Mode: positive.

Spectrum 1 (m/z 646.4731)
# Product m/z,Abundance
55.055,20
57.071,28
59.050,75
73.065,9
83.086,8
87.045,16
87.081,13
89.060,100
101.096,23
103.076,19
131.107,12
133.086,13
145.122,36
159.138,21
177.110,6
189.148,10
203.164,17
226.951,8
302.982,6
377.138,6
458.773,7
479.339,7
Likely formula C31H64O12 ([M+NH4]+, ion C31H68NO12+). Class: Organooxygen compounds. Confidence 0.98. Retention time: 4.5 min.
Annotated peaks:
- 55.055 C4H7+
- 57.071 C4H9+
- 59.050 C3H7O+
- 73.065 C4H9O+
- 83.086 C6H11+
- 87.045 C4H7O2+
- 87.081 C5H11O+
- 89.060 C4H9O2+
- 101.096 C6H13O+
- 103.076 C5H11O2+
- 131.107 C7H15O2+
- 133.086 C6H13O3+
- 145.122 C8H17O2+
- 159.138 C9H19O2+
- 189.148 C10H21O3+
- 203.164 C11H23O3+

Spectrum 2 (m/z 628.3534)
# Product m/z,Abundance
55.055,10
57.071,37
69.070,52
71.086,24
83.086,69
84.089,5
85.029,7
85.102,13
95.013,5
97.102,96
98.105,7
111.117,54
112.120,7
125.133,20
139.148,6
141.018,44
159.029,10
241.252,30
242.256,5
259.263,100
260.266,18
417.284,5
Likely formula C28H50O14 ([M+NH4]+, ion C28H54NO14+). Class: Fatty Acyls. Confidence 0.98. Retention time: 4.0 min.
Annotated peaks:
- 55.055 C4H7+
- 57.071 C4H9+
- 69.070 C5H9+
- 71.086 C5H11+
- 83.086 C6H11+
- 85.029 C4H5O2+
- 85.102 C6H13+
- 95.013 C5H3O2+
- 97.102 C7H13+
- 111.117 C8H15+
- 125.133 C9H17+
- 139.148 C10H19+
- 141.018 C6H5O4+
- 159.029 C6H7O5+
- 241.252 C16H33O+
- 259.263 C16H35O2+
- 417.284 C22H41O7+

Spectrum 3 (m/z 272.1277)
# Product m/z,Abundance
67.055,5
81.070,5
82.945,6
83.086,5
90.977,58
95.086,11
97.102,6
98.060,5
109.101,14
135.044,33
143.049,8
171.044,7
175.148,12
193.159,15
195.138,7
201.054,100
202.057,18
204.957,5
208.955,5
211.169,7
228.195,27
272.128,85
Ion formula C16H18NO3+; adduct and structure open. Class: Benzodioxoles. Confidence 1.00. Retention time: 4.2 min.
Annotated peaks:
- 67.055 C5H7+
- 81.070 C6H9+
- 83.086 C6H11+
- 95.086 C7H11+
- 97.102 C7H13+
- 98.060 C5H8NO+
- 109.101 C8H13+
- 135.044 C8H7O2+
- 143.049 C10H7O+
- 171.044 C11H7O2+
- 201.054 C12H9O3+ (loss of C4H9N)
- 272.128 C16H18NO3+ (precursor)

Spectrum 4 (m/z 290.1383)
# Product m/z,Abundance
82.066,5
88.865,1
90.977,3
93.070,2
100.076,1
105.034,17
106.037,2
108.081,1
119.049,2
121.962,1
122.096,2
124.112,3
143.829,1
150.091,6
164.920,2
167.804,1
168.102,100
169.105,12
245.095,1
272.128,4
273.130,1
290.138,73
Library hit: Benzoylecgonine; C16H19NO4; [M+H]+; CN1C2CCC1C(C(=O)O)C(OC(=O)c1ccccc1)C2. Retention time: 2.5 min.
Annotated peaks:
- 82.066 C5H8N+
- 93.070 C7H9+
- 100.076 C5H10NO+
- 105.034 C7H5O+ benzoyl
- 119.049 C8H7O+
- 122.096 C8H12N+
- 124.112 C8H14N+
- 150.091 C9H12NO+
- 168.102 C9H14NO2+ (piece *C1CC2CCC(C1C(=O)O)N2C)
- 272.128 C16H18NO3+ (loss of H2O)
- 290.138 C16H20NO4+ (precursor)

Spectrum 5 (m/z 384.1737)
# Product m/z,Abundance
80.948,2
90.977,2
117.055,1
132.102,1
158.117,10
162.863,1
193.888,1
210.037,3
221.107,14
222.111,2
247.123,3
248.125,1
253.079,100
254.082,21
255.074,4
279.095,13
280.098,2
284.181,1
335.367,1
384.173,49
[M+H]+ of Quetiapine (C21H25N3O2S); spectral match. OCCOCCN1CCN(C2=Nc3ccccc3Sc3ccccc32)CC1. Retention time: 3.2 min.
Annotated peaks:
- 158.117 C8H16NO2+
- 210.037 C13H8NS+ (piece *C1=Nc2ccccc2Sc2ccccc21)
- 221.107 C15H13N2+
- 247.123 C17H15N2+
- 253.079 C15H13N2S+
- 279.095 C17H15N2S+
- 384.173 C21H26N3O2S+ (precursor)

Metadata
Source: Homo sapiens
Mass spectrometer: Q Exactive
Material: blood plasma
Title: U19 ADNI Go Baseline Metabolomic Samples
Tags: plasma
